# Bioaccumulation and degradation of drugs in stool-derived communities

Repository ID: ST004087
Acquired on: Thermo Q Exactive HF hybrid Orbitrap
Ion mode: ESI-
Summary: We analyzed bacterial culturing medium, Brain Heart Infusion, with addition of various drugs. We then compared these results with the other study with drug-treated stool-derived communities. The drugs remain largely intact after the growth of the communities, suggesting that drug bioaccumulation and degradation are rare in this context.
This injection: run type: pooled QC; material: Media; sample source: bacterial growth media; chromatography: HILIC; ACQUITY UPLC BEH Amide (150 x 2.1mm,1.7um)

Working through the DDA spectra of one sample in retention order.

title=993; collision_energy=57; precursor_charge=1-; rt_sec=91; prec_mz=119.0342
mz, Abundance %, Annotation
119.0339, 12, precursor
75.9884, 10, 
73.0286, 11, C3H5O2-
59.0129, 100, C2H3O2-
58.0168, 12, 
50.9843, 10, 
//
Ion formula C4H7O4-; adduct and structure open.

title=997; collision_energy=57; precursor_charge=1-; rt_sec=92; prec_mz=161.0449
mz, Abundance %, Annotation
161.0429, 6, precursor
99.0443, 15, C5H7O2-
87.0079, 100, C3H3O3-
73.0280, 5, C3H5O2-
//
Ion formula C6H9O5-; adduct and structure open.

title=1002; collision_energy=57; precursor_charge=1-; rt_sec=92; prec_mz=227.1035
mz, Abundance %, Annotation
227.1039, 100, precursor
183.1134, 79, C9H15N2O2-
98.0242, 48, C4H4NO2-
95.9770, 9, 
92.9950, 19, 
91.0376, 8, 
//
Likely formula C10H16N2O4 ([M-H]-, ion C10H15N2O4-).
Candidates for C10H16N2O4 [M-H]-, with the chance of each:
  CC(C)CC1NC(=O)C(CC(=O)O)NC1=O: 0.07
  2-(5-butan-2-yl-3,6-dioxopiperazin-2-yl)acetic acid, CCC(C)C1NC(=O)C(CC(=O)O)NC1=O (in silico): 0.04
  none of these: 0.89

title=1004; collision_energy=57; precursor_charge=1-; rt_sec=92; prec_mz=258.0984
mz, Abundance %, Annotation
221.8413, 14, 
214.1084, 100, C10H16NO4-
210.2190, 12, 
196.0968, 13, C10H14NO3-
170.1180, 34, C9H16NO2-
130.0862, 28, C6H12NO2-
120.8512, 10, 
110.9401, 12, 
//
Likely formula C11H17NO6 ([M-H]-, ion C11H16NO6-). Likely class: Carboxylic acids and derivatives.

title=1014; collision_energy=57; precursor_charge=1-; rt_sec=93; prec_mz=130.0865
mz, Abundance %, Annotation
130.0867, 100, precursor
116.9947, 9, 
88.0393, 36, C3H6NO2-
61.0632, 9, 
//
Ion formula C6H12NO2-; adduct and structure open.

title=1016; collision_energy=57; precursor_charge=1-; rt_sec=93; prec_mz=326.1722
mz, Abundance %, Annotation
326.1723, 100, precursor
282.1827, 4, C14H24N3O3-
209.0927, 14, C10H13N2O3-
183.1132, 6, C9H15N2O2-
171.1496, 8, C9H19N2O-
167.9674, 3, 
166.0869, 5, C9H12NO2-
116.0708, 43, C5H10NO2-
112.0763, 3, C6H10NO-
82.0288, 5, C4H4NO-
68.9947, 3, 
57.9555, 2, 
//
Ion formula C15H24N3O5-; adduct and structure open.

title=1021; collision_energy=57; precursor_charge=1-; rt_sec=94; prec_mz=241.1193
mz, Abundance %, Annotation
241.1192, 100, precursor
197.1292, 44, C10H17N2O2-
197.1081, 2, 
141.1026, 14, C7H13N2O-
130.0867, 5, C6H12NO2-
127.0508, 2, C5H7N2O2-
112.0396, 4, C5H6NO2-
84.0443, 2, C4H6NO-
82.0289, 21, C4H4NO-
70.0288, 3, C3H4NO-
//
Ion formula C11H17N2O4-; adduct and structure open. Likely class: Carboxylic acids and derivatives.

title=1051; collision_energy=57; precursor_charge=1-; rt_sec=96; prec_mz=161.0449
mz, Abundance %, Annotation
161.0451, 8, precursor
116.9284, 7, 
99.0441, 18, C5H7O2-
87.0078, 100, C3H3O3-
75.8980, 5, 
//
Ion formula C6H9O5-; adduct and structure open.

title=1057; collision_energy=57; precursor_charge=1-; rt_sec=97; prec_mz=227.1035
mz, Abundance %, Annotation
227.1042, 29, precursor
207.8493, 6, 
183.1133, 20, C9H15N2O2-
150.8858, 6, 
142.9926, 9, 
127.1719, 6, 
98.0239, 100, C4H4NO2-
92.9949, 9, 
82.0554, 6, 
70.0288, 11, C3H4NO-
//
Likely formula C10H16N2O4 ([M-H]-, ion C10H15N2O4-).

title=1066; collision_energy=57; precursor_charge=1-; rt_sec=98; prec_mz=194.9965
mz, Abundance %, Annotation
194.9963, 45, precursor
80.9643, 100, HO3S-
//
Likely formula C5H8O6S ([M-H]-, ion C5H7O6S-).
Candidates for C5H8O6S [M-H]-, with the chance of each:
  O=C(O)C(=O)CCCS(=O)(=O)O (in silico): 0.07
  2-oxo-4-sulfopentanoic acid, CC(CC(=O)C(=O)O)S(=O)(=O)O: 0.05
  COC(=O)C(=O)CCS(=O)(=O)O (in silico): 0.03
  none of these: 0.85

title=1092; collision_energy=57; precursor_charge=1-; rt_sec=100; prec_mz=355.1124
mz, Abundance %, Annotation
237.0013, 9, C8H4F3O5-
154.1236, 9, C9H16NO-
153.0256, 9, C7H3F2N2-
125.0457, 9, C3H9O5-
112.9847, 100, C2F3O2-
104.9309, 11, 
80.9775, 10, 
68.9948, 95, CF3-
61.9341, 9, 
59.9154, 8, 
//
Ion formula C13H18F3N2O6-; adduct and structure open. Another ion of the same compound would help confirm this.

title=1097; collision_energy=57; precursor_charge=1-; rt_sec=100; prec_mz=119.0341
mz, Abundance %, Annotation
119.0342, 13, precursor
73.0285, 14, C3H5O2-
62.9214, 7, 
59.0129, 100, C2H3O2-
//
Ion formula C4H7O4-; adduct and structure open.

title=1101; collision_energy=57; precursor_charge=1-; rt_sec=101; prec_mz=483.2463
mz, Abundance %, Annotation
241.1191, 100, C11H17N2O4-
197.1301, 27, 
74.9586, 19, 
55.0565, 16, 
53.9534, 17, 
//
Ion formula C22H35N4O8-; adduct and structure open. Likely class: Carboxylic acids and derivatives. Another ion of the same compound would help confirm this.

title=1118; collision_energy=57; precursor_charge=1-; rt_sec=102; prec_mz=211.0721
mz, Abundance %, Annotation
211.0722, 100, precursor
167.0820, 86, C8H11N2O2-
//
Likely formula C9H12N2O4 ([M-H]-, ion C9H11N2O4-).

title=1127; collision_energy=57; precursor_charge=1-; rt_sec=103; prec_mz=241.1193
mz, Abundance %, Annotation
241.1192, 100, precursor
197.1293, 39, C10H17N2O2-
141.1027, 11, C7H13N2O-
130.0867, 4, C6H12NO2-
127.0505, 2, C5H7N2O2-
112.0393, 2, C5H6NO2-
82.0289, 16, C4H4NO-
70.0288, 3, C3H4NO-
//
Ion formula C11H17N2O4-; adduct and structure open. Likely class: Carboxylic acids and derivatives.

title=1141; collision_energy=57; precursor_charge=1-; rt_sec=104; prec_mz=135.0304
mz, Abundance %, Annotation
135.0305, 91, precursor
92.0245, 100, C4H2N3-
66.0087, 6, 
65.0135, 19, C3HN2-
//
Ion formula C5H3N4O-; adduct and structure open. Likely class: Imidazopyrimidines.

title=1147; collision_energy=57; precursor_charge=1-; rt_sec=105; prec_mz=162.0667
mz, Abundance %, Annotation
162.0666, 55, precursor
118.0402, 100, C6H4N3-
//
Likely formula C8H9N3O ([M-H]-, ion C8H8N3O-).
Candidates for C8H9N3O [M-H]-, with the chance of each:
  2-(benzotriazol-1-yl)ethanol, OCCn1nnc2ccccc21: 0.13
  none of these: 0.87

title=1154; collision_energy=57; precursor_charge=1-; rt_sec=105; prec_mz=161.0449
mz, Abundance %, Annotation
161.0448, 42, precursor
101.0234, 38, C4H5O3-
99.0443, 100, C5H7O2-
87.0079, 66, C3H3O3-
59.0158, 6, 
59.0127, 21, C2H3O2-
57.0336, 83, C3H5O-
//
Ion formula C6H9O5-; adduct and structure open.
